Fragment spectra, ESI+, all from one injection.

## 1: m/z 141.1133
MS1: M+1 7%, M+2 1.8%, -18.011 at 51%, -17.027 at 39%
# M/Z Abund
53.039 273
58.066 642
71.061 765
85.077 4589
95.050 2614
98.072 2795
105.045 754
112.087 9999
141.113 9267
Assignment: Level 2: Methenamine | C6H12N4 | [M+H]+ | N12CN3CN(C1)CN(C3)C2. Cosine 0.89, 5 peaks. Retention time: 5.1 min. Collision energy 35.
Peak assignments: m/z 141.113 C6H13N4+ (precursor); m/z 112.087 C5H10N3+ (CH3N lost); m/z 98.072 C4H8N3+ (C2H5N lost); m/z 85.077 C4H9N2+ (C2H4N2 lost); m/z 71.061 C3H7N2+ (C3H6N2 lost); m/z 58.066 C3H8N+ (C3H5N3 lost)

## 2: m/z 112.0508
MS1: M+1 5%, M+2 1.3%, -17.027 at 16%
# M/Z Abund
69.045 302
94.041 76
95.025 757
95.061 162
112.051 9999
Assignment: Ion C4H6N3O+, likely [M+H]+ of C4H5N3O; structure open. Likely class: Diazines. Retention time: 7.5 min. Collision energy 35.
Peak assignments: m/z 112.051 C4H6N3O+ (precursor); m/z 95.025 C4H3N2O+ (NH3 lost); m/z 94.041 C4H4N3+ (H2O lost); m/z 69.045 C3H5N2+ (HNCO lost)
Ranked candidates for C4H5N3O [M+H]+: Cytosine, N=c1ccnc(O)[nH]1, p=18%; none of these, p=82%

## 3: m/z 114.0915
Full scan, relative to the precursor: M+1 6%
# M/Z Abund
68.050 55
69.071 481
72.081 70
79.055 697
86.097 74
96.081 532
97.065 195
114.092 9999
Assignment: Level 2: Caprolactam | C6H11NO | [M+H]+ | O=C1CCCCCN1 Ambiguous: Cyclohexanone oxime (ON=C1CCCCC1) fits too. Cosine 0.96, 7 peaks. Retention time: 2.3 min. Collision energy 35.
Peak assignments: m/z 114.092 C6H12NO+ (precursor); m/z 97.065 C6H9O+ (NH3 lost); m/z 96.081 C6H10N+ (H2O lost); m/z 86.097 C5H12N+ (CO lost); m/z 79.055 C6H7+ (H2O + NH3 lost); m/z 72.081 C4H10N+ (C2H2O lost); m/z 69.071 C5H9+ (CH3NO lost); m/z 68.050 C4H6N+ (C2H6O lost)

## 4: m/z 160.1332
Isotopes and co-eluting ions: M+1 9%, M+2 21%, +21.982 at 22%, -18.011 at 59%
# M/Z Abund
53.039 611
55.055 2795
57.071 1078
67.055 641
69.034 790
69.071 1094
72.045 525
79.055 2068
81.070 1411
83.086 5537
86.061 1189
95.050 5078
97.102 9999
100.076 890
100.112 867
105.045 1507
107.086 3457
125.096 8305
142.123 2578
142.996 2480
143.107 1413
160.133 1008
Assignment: Ion formula C8H18NO2+; adduct and structure open. Retention time: 2.2 min. Collision energy 35.
Peak assignments: m/z 160.133 C8H18NO2+ (precursor); m/z 143.107 C8H15O2+ (NH3 lost); m/z 142.123 C8H16NO+ (H2O lost); m/z 125.096 C8H13O+ (H2O + NH3 lost); m/z 107.086 C8H11+ (2 H2O + NH3 lost); m/z 100.112 C6H14N+ (C2H4O2 lost); m/z 100.076 C5H10NO+ (C3H8O lost); m/z 97.102 C7H13+ (CH5NO2 lost); m/z 86.061 C4H8NO+ (C4H10O lost); m/z 83.086 C6H11+ (C2H7NO2 lost); m/z 81.070 C6H9+ (C2H9NO2 lost); m/z 79.055 C6H7+ (C2H11NO2 lost); m/z 72.045 C3H6NO+ (C5H12O lost); m/z 69.071 C5H9+ (C3H9NO2 lost); m/z 69.034 C4H5O+ (C4H13NO lost); m/z 67.055 C5H7+ (C3H11NO2 lost); m/z 57.071 C4H9+; m/z 55.055 C4H7+; m/z 53.039 C4H5+

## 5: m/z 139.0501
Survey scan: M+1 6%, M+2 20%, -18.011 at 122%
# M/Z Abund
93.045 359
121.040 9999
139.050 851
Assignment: Ion C6H7N2O2+, likely [M+H]+ of C6H6N2O2; structure open. Retention time: 3.8 min. Collision energy 35.
Peak assignments: m/z 139.050 C6H7N2O2+ (precursor); m/z 121.040 C6H5N2O+ (H2O lost)
Ranked candidates for C6H6N2O2 [M+H]+: Urocanic acid, O=C(O)C=Cc1cnc[nH]1, p=49%; 2-aminonicotinic acid, Nc1ncccc1C(=O)O, p=8%; none of these, p=43%

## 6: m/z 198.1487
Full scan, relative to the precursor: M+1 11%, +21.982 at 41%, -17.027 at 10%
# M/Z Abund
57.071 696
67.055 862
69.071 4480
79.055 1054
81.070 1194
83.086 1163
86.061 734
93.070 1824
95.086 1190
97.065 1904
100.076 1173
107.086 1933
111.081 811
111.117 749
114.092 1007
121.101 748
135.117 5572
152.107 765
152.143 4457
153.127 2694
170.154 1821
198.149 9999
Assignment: Ion formula C11H20NO2+; adduct and structure open. Retention time: 2.4 min. Collision energy 35.
Peak assignments: m/z 198.149 C11H20NO2+ (precursor); m/z 170.154 C10H20NO+ (CO lost); m/z 153.127 C10H17O+ (CH3NO lost); m/z 152.143 C10H18N+ (CH2O2 lost); m/z 152.107 C9H14NO+ (C2H6O lost); m/z 135.117 C10H15+ (CH5NO2 lost); m/z 121.101 C9H13+ (C2H7NO2 lost); m/z 114.092 C6H12NO+ (C5H8O lost); m/z 111.117 C8H15+ (C3H5NO2 lost); m/z 111.081 C7H11O+ (C4H9NO lost); m/z 107.086 C8H11+ (C3H9NO2 lost); m/z 100.076 C5H10NO+ (C6H10O lost); m/z 97.065 C6H9O+; m/z 95.086 C7H11+; m/z 93.070 C7H9+; m/z 86.061 C4H8NO+; m/z 83.086 C6H11+; m/z 81.070 C6H9+; m/z 79.055 C6H7+; m/z 69.071 C5H9+; m/z 67.055 C5H7+; m/z 57.071 C4H9+
Ranked candidates for C11H19NO2 [M+H]+: azacyclododecane-2,12-dione, O=C1CCCCCCCCCC(=O)N1, p=11%; none of these, p=89%

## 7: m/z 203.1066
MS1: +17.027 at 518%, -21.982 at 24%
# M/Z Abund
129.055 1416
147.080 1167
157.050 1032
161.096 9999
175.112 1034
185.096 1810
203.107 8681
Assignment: Ion formula C13H15O2+; adduct and structure open. Retention time: 5.5 min. Collision energy 35.
Peak assignments: m/z 203.107 C13H15O2+ (precursor); m/z 185.096 C13H13O+ (H2O lost); m/z 175.112 C12H15O+ (CO lost); m/z 161.096 C11H13O+ (C2H2O lost); m/z 147.080 C10H11O+ (C3H4O lost)

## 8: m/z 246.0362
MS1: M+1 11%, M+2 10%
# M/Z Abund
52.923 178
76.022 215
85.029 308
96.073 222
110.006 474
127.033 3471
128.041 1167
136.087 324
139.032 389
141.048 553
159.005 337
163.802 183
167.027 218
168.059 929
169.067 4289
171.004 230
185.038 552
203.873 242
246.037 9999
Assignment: C8H12N3O2S2+ fits the precursor and fragments; [M+H]+ of C8H11N3O2S2. Structure not assigned. Retention time: 3.4 min. Collision energy 35.
Peak assignments: m/z 246.037 C8H12N3O2S2+ (precursor); m/z 185.038 C7H9N2O2S+ (CH3NS lost); m/z 169.067 C7H11N3S+•; m/z 168.059 C7H10N3S+ (CH2O2S lost); m/z 167.027 C7H7N2OS+ (CH5NOS lost); m/z 159.005 C5H7N2S2+ (C3H5NO2 lost); m/z 141.048 C6H9N2S+; m/z 139.032 C6H7N2S+; m/z 136.087 C7H10N3+; m/z 127.033 C5H7N2S+; m/z 110.006 C5H4NS+; m/z 85.029 C4H5O2+; m/z 76.022 C2H6NS+

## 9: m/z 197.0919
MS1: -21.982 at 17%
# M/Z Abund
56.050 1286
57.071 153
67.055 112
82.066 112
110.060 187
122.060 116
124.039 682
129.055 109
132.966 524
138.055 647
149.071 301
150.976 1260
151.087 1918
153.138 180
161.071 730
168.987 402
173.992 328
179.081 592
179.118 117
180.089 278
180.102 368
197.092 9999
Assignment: Ion formula C9H13N2O3+; adduct and structure open. Possibly formed in the source. Retention time: 7.4 min. Collision energy 35.
Peak assignments: m/z 197.092 C9H13N2O3+ (precursor); m/z 180.089 C9H12N2O2+•; m/z 179.081 C9H11N2O2+ (H2O lost); m/z 161.071 C9H9N2O+ (2 H2O lost); m/z 151.087 C8H11N2O+ (CH2O2 lost); m/z 149.071 C8H9N2O+ (CH4O2 lost); m/z 138.055 C7H8NO2+ (C2H5NO lost); m/z 129.055 C6H9O3+ (C3H4N2 lost); m/z 124.039 C6H6NO2+ (C3H7NO lost); m/z 122.060 C7H8NO+ (C2H5NO2 lost); m/z 110.060 C6H8NO+ (C3H5NO2 lost); m/z 82.066 C5H8N+; m/z 67.055 C5H7+; m/z 57.071 C4H9+; m/z 56.050 C3H6N+

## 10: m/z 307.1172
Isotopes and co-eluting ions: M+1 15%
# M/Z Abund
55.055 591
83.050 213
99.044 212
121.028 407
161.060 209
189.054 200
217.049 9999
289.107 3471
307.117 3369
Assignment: Ion C16H19O6+, likely [M+H]+ of C16H18O6; structure open. Retention time: 2.3 min. Collision energy 35.
Peak assignments: m/z 307.117 C16H19O6+ (precursor); m/z 289.107 C16H17O5+ (H2O lost); m/z 217.049 C12H9O4+ (C4H10O2 lost); m/z 121.028 C7H5O2+; m/z 55.055 C4H7+

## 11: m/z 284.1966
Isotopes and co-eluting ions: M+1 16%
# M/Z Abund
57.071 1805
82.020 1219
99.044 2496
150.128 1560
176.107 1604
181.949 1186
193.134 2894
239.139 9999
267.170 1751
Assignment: Tentative composition C14H26N3O3+. Retention time: 5.0 min. Collision energy 35.
Peak assignments: m/z 239.139 C12H19N2O3+ (C2H7N lost); m/z 193.134 C11H17N2O+ (C3H9NO2 lost); m/z 176.107 C11H14NO+; m/z 150.128 C10H16N+; m/z 99.044 C5H7O2+; m/z 57.071 C4H9+

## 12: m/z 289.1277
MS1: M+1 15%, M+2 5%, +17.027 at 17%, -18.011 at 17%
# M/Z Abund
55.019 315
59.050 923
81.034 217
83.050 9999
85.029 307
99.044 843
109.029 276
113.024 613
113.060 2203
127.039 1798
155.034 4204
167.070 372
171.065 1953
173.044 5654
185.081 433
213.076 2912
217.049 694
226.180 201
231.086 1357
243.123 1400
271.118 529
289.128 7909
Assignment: Ion formula C13H21O7+; adduct and structure open. Retention time: 2.3 min. Collision energy 35.
Peak assignments: m/z 289.128 C13H21O7+ (precursor); m/z 271.118 C13H19O6+ (H2O lost); m/z 243.123 C12H19O5+ (CH2O2 lost); m/z 231.086 C10H15O6+ (C3H6O lost); m/z 213.076 C10H13O5+ (C3H8O2 lost); m/z 185.081 C9H13O4+; m/z 173.044 C7H9O5+; m/z 171.065 C8H11O4+; m/z 155.034 C7H7O4+; m/z 127.039 C6H7O3+; m/z 113.060 C6H9O2+; m/z 113.024 C5H5O3+; m/z 99.044 C5H7O2+; m/z 83.050 C5H7O+; m/z 59.050 C3H7O+

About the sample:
Acquired on: Q Exactive
Method: HILIC positive mode DDA
Treatment: 13C7,15N-labelled homarine
Latitude and longitude as deposited: 48.15 N, 123.01 W
Dose: 90 nM
Setting: Puget Sound seawater, 8 m depth, summer
Material: marine particulate matter on filter
Time: 12 hours
Project: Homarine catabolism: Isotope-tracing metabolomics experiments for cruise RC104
